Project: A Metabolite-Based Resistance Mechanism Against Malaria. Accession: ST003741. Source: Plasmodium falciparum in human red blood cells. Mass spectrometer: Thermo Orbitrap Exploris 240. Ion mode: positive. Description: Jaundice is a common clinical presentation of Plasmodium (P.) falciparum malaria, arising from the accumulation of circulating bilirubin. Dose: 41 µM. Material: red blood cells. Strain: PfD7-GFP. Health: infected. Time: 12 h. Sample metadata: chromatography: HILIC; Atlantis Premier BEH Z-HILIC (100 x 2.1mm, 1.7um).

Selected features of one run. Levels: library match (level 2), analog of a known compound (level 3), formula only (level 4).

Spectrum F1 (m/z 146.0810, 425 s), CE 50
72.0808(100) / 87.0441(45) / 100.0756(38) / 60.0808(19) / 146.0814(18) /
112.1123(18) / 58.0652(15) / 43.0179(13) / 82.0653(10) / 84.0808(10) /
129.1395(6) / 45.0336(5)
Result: Likely formula C6H11NO3 ([M+H]+, ion C6H12NO3+). Estimated probability 0.94.
Assigned peaks: 146.0814 precursor | 100.0756 C5H10NO+ loss of CH2O2 | 87.0441 C4H7O2+ loss of C2H5NO | 84.0808 C5H10N+ loss of CH2O3 | 82.0653 C5H8N+ loss of CH2O2 + H2O | 72.0808 C4H10N+ loss of C2H2O3 | 60.0808 C3H10N+ loss of C3H2O3 | 58.0652 C3H8N+ loss of C3H4O3 | 45.0336 C2H5O+ | 43.0179 C2H3O+

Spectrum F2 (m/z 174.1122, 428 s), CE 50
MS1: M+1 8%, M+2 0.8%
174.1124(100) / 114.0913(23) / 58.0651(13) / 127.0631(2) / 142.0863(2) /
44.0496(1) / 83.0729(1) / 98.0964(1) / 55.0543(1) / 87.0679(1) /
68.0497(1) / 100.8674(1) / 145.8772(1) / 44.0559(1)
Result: Composition C8H16NO3+; not identified further. Estimated probability 1.00.
Possible structures for C8H16NO3 [M]+ (probability): COC(=O)C1CC(O)C[N+]1(C)C (in silico): 12% | COC(=O)C1C(O)CC[N+]1(C)C (in silico): 7% | other: 81%
Assigned peaks: 174.1124 precursor | 142.0863 C7H12NO2+ loss of CH4O | 114.0913 C6H12NO+ loss of C2H4O2 | 58.0651 C3H8N+ | 44.0496 C2H6N+

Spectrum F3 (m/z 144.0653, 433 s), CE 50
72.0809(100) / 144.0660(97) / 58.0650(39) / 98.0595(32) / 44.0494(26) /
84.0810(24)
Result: Likely formula C6H9NO3 ([M+H]+, ion C6H10NO3+). Estimated probability 0.93.
Possible structures for C6H9NO3 [M+H]+ (probability): Trimethadione, CN1C(=O)OC(C)(C)C1=O: 38% | other: 62%
Assigned peaks: 144.0660 precursor | 98.0595 C5H8NO+ loss of CH2O2 | 72.0809 C4H10N+ loss of C2O3 | 58.0650 C3H8N+ loss of C3H2O3 | 44.0494 C2H6N+

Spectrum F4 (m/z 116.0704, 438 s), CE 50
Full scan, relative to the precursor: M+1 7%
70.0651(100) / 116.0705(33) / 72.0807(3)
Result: Proline, O=C(O)C1CCCN1; C5H9NO2, [M+H]+. No standard was run. Estimated probability 0.96.
Possible structures for C5H9NO2 [M+H]+ (probability): Proline, O=C(O)C1CCCN1: 96% | other: 4%
Assigned peaks: 116.0705 precursor | 70.0651 C4H8N+ pyrrolinium (proline/pyrrolidine immonium)

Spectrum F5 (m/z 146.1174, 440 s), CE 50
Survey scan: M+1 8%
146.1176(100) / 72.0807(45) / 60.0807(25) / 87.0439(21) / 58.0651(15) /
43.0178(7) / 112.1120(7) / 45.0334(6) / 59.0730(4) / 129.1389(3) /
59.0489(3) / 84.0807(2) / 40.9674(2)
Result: Level 3: related to the [M+H]+ ion of Valine betaine, CC(C)C(C(=O)[O-])[N+](C)(C)C, with -CH2 (-14.0157 Da). (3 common, 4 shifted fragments) Formula C7H15NO2, [M+H]+. Probably one CH2 fewer (demethylated form or lower homolog); the site is not known. The formula is firmer than the structure.
Assigned peaks: 146.1176 precursor | 87.0439 C4H7O2+ loss of C3H9N | 72.0807 C4H10N+ loss of C3H6O2 | 60.0807 C3H10N+ loss of C4H6O2 | 59.0489 C3H7O+ loss of C4H9NO | 58.0651 C3H8N+ loss of C4H8O2 | 45.0334 C2H5O+ | 43.0178 C2H3O+

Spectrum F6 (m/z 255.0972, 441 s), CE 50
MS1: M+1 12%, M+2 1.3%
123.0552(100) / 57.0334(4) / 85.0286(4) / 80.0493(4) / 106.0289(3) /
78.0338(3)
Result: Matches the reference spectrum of Nicotinamide riboside. Formula C11H15N2O5, ion [M]+, structure NC(=O)c1ccc[n+](C2OC(CO)C(O)C2O)c1. Regioisomers cannot be ruled out by MS2.
Assigned peaks: 123.0552 C6H7N2O+ | 106.0289 C6H4NO+ | 85.0286 C4H5O2+ | 80.0493 C5H6N+ | 78.0338 C5H4N+ | 57.0334 C3H5O+

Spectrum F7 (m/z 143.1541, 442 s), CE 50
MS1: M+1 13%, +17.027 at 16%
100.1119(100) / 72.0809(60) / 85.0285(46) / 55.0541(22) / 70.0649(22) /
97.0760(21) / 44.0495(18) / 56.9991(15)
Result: Composition C8H19N2+; not identified further. Estimated probability 0.99.
Assigned peaks: 100.1119 C6H14N+ loss of C2H5N | 72.0809 C4H10N+ loss of C4H9N | 70.0649 C4H8N+ loss of C4H11N | 55.0541 C4H7+ loss of C4H12N2 | 44.0495 C2H6N+ loss of C6H13N

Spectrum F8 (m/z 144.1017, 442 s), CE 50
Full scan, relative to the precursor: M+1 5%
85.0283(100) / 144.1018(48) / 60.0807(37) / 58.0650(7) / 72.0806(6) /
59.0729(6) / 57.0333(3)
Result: Composition C7H14NO2+; not identified further. Estimated probability 1.00.
Assigned peaks: 144.1018 precursor | 85.0283 C4H5O2+ loss of C3H9N | 72.0806 C4H10N+ loss of C3H4O2 | 60.0807 C3H10N+ loss of C4H4O2 | 58.0650 C3H8N+ loss of C4H6O2

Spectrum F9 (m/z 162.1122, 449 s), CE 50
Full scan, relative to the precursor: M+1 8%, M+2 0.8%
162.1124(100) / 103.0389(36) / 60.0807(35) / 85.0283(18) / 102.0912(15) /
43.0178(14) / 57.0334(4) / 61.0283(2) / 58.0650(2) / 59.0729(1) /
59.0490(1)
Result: Composition C7H16NO3+; not identified further. Estimated probability 1.00.
Assigned peaks: 162.1124 precursor | 103.0389 C4H7O3+ loss of C3H9N | 102.0912 C5H12NO+ loss of C2H4O2 | 85.0283 C4H5O2+ loss of C3H11NO | 61.0283 C2H5O2+ | 60.0807 C3H10N+ | 58.0650 C3H8N+ | 57.0334 C3H5O+ | 43.0178 C2H3O+

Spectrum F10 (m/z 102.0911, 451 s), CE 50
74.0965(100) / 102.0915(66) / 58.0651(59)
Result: Composition C5H12NO+; not identified further. Possibly formed in the source. Estimated probability 1.00.
Assigned peaks: 102.0915 precursor | 74.0965 C4H12N+ loss of CO | 58.0651 C3H8N+ loss of C2H4O

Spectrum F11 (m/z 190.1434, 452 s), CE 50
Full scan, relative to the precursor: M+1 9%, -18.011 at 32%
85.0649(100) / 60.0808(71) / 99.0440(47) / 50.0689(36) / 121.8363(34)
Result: Composition C9H20NO3+; not identified further. Estimated probability 0.99.
Assigned peaks: 99.0440 C5H7O2+ loss of C4H13NO | 85.0649 C5H9O+ | 60.0808 C3H10N+

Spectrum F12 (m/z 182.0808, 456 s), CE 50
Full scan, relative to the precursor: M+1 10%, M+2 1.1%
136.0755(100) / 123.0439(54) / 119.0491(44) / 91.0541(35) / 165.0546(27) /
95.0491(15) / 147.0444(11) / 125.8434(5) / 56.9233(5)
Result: C9H11NO3, seen as [M+H]+. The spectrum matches Tyrosine, NC(Cc1ccc(O)cc1)C(=O)O (MSI level 2).
Assigned peaks: 165.0546 C9H9O3+ loss of NH3 | 147.0444 C9H7O2+ loss of H2O + NH3 | 136.0755 C8H10NO+ loss of CH2O2 | 123.0439 C7H7O2+ loss of C2H5NO | 119.0491 C8H7O+ loss of CH5NO2 | 95.0491 C6H7O+ loss of C3H5NO2 | 91.0541 C7H7+ loss of C2H5NO3

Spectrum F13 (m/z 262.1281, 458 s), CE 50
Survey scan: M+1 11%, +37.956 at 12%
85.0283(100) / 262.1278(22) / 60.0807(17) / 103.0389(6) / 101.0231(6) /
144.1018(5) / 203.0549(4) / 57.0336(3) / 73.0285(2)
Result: C11H19NO6, seen as [M+H]+: CAR 4:1;O2.
Assigned peaks: 262.1278 precursor | 203.0549 C8H11O6+ loss of C3H9N | 144.1018 C7H14NO2+ | 103.0389 C4H7O3+ | 101.0231 C4H5O3+ | 85.0283 C4H5O2+ | 73.0285 C3H5O2+ | 60.0807 C3H10N+ | 57.0336 C3H5O+

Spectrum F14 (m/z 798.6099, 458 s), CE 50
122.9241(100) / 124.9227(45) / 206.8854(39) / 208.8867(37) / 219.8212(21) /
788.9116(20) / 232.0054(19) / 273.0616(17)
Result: No annotation.

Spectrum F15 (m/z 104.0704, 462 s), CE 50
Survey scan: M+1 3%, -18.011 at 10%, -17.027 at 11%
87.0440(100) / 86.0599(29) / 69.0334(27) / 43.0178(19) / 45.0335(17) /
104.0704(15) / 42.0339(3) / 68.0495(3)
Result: C4H9NO2, seen as [M+H]+. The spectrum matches gamma-Aminobutyric acid, NCCCC(=O)O (MSI level 2).
Assigned peaks: 104.0704 precursor | 87.0440 C4H7O2+ loss of NH3 | 86.0599 C4H8NO+ loss of H2O | 69.0334 C4H5O+ loss of H2O + NH3 | 68.0495 C4H6N+ loss of 2 H2O | 45.0335 C2H5O+ loss of C2H5NO | 43.0178 C2H3O+ loss of C2H7NO

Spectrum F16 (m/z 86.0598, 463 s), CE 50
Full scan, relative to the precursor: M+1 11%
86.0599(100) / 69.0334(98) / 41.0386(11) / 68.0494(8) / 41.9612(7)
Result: Composition C4H8NO+; not identified further. Estimated probability 1.00.
Assigned peaks: 86.0599 precursor | 69.0334 C4H5O+ loss of NH3 | 68.0494 C4H6N+ loss of H2O | 41.0386 C3H5+ loss of CH3NO

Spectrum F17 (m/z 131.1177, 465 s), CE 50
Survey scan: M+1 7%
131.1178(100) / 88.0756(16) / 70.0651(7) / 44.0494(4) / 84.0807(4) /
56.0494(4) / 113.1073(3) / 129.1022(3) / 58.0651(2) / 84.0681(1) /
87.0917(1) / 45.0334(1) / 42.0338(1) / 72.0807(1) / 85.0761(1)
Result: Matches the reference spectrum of 1-Piperazineethanol. Formula C6H14N2O, ion [M+H]+, structure OCCN1CCNCC1.
Assigned peaks: 131.1178 precursor | 113.1073 C6H13N2+ loss of H2O | 88.0756 C4H10NO+ loss of C2H5N | 87.0917 C4H11N2+ loss of C2H4O | 85.0761 C4H9N2+ loss of C2H6O | 84.0807 C5H10N+ loss of CH5NO | 72.0807 C4H10N+ loss of C2H5NO | 70.0651 C4H8N+ loss of C2H7NO | 58.0651 C3H8N+ loss of C3H7NO | 56.0494 C3H6N+ loss of C3H9NO | 45.0334 C2H5O+ loss of C4H10N2 | 44.0494 C2H6N+ loss of C4H9NO | 42.0338 C2H4N+ loss of C4H11NO

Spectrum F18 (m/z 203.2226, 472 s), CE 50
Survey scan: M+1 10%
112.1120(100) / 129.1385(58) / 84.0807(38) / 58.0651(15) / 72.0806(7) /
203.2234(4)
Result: [M+H]+ of Spermine (C10H26N4); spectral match. C(CCCNCCCN)NCCCN A positional isomer or stereoisomer could give the same spectrum.
Assigned peaks: 203.2234 precursor | 129.1385 C7H17N2+ (piece *CCCCNCCCN) | 84.0807 C5H10N+ | 72.0806 C4H10N+ | 58.0651 C3H8N+

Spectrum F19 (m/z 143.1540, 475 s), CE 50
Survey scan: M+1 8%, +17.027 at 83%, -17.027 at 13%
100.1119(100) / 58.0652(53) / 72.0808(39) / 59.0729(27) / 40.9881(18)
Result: Likely formula C8H18N2 ([M+H]+, ion C8H19N2+). Estimated probability 0.79.
Assigned peaks: 100.1119 C6H14N+ loss of C2H5N | 72.0808 C4H10N+ loss of C4H9N | 58.0652 C3H8N+ loss of C5H11N

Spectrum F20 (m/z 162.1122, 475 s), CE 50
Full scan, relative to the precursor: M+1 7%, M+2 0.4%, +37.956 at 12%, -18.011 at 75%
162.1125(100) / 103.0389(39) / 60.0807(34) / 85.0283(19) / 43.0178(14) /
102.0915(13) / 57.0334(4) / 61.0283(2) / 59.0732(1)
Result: Composition C7H16NO3+; not identified further. Estimated probability 1.00.
Assigned peaks: 162.1125 precursor | 103.0389 C4H7O3+ loss of C3H9N | 102.0915 C5H12NO+ loss of C2H4O2 | 85.0283 C4H5O2+ loss of C3H11NO | 61.0283 C2H5O2+ | 60.0807 C3H10N+ | 57.0334 C3H5O+ | 43.0178 C2H3O+

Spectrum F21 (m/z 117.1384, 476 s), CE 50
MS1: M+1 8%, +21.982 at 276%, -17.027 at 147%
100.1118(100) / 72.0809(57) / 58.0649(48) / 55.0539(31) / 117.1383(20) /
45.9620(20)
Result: Likely formula C6H16N2 ([M+H]+, ion C6H17N2+). Class: Organonitrogen compounds. Estimated probability 0.95.
Assigned peaks: 117.1383 precursor | 100.1118 C6H14N+ loss of NH3 | 72.0809 C4H10N+ loss of C2H7N | 58.0649 C3H8N+ loss of C3H9N | 55.0539 C4H7+ loss of C2H10N2

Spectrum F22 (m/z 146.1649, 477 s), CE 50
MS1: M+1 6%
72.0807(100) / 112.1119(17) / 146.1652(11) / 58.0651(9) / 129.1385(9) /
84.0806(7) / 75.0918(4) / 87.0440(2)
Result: [M+H]+ of spermidine (C7H19N3); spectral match. NCCCCNCCCN.
Assigned peaks: 146.1652 precursor | 129.1385 C7H17N2+ loss of NH3 | 75.0918 C3H11N2+ loss of C4H9N | 72.0807 C4H10N+ (piece *CCCCN) | 58.0651 C3H8N+ loss of C4H12N2

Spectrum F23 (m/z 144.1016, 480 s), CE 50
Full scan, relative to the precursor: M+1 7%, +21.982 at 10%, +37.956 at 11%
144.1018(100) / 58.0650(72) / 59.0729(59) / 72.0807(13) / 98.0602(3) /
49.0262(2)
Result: Composition C7H14NO2+; not identified further. Possibly formed in the source. Estimated probability 1.00.
Assigned peaks: 144.1018 precursor | 72.0807 C4H10N+ loss of C3H4O2 | 58.0650 C3H8N+ loss of C4H6O2

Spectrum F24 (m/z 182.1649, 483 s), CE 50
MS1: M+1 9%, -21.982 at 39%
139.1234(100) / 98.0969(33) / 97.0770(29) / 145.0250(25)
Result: Composition C10H20N3+; not identified further. Estimated probability 0.99.
Assigned peaks: 139.1234 C8H15N2+ loss of C2H5N | 98.0969 C6H12N+ loss of C4H8N2

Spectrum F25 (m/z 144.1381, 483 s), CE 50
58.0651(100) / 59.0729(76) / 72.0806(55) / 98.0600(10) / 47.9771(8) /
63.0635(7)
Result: Composition C8H18NO+; not identified further. Estimated probability 1.00.
Possible structures for C8H18NO [M]+ (probability): Butyro-betaine, CCCC(=O)C[N+](C)(C)C: 7% | CC(=O)C(C)C[N+](C)(C)C (in silico): 3% | CCC(=O)C(C)[N+](C)(C)C (in silico): 3% | other: 87%
Assigned peaks: 72.0806 C4H10N+ loss of C4H8O | 58.0651 C3H8N+ loss of C5H10O

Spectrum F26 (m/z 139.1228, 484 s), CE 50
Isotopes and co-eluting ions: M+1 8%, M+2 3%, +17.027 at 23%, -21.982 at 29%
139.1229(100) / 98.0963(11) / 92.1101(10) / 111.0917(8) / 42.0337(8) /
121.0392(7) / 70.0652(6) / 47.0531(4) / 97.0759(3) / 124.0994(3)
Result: Composition C8H15N2+; not identified further. Estimated probability 1.00.
Assigned peaks: 139.1229 precursor | 111.0917 C6H11N2+ loss of C2H4 | 98.0963 C6H12N+ loss of C2H3N | 97.0759 C5H9N2+ loss of C3H6 | 70.0652 C4H8N+ loss of C4H7N | 42.0337 C2H4N+ loss of C6H11N

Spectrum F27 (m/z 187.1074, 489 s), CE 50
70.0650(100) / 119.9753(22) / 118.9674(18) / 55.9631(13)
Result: Likely formula C8H14N2O3 ([M+H]+, ion C8H15N2O3+). Estimated probability 0.95.
Possible structures for C8H14N2O3 [M+H]+ (probability): H-pro-ala-oh, CC(NC(=O)C1CCCN1)C(=O)O: 30% | Alanyl-proline, CC(N)C(=O)N1CCCC1C(=O)O: 4% | other: 66%
Assigned peaks: 70.0650 C4H8N+

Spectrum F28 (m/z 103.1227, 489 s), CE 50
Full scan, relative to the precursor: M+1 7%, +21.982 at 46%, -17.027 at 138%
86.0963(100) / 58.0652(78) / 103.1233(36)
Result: Likely formula C5H14N2 ([M+H]+, ion C5H15N2+). Estimated probability 0.99.
Possible structures for C5H14N2 [M+H]+ (probability): Dimethylaminopropylamine, CN(C)CCCN: 33% | N'-ethylpropane-1,3-diamine, CCNCCCN: 4% | other: 63%
Assigned peaks: 103.1233 precursor | 86.0963 C5H12N+ loss of NH3 | 58.0652 C3H8N+ loss of C2H7N

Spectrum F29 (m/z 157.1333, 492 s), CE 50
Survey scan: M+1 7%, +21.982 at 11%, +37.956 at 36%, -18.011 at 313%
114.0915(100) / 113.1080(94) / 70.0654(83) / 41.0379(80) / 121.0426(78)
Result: Likely formula C8H16N2O ([M+H]+, ion C8H17N2O+). Estimated probability 0.91.
Possible structures for C8H16N2O [M+H]+ (probability): 4-[2-(aziridin-1-yl)ethyl]morpholine, C1CN(CCN2CC2)CCO1: 14% | 1,5-diazabicyclo[3.2.2]nonan-3-ylmethanol, OCC1CN2CCN(CC2)C1: 3% | other: 83%
Assigned peaks: 114.0915 C6H12NO+ loss of C2H5N | 113.1080 C6H13N2+ loss of C2H4O | 70.0654 C4H8N+ loss of C4H9NO | 41.0379 C3H5+
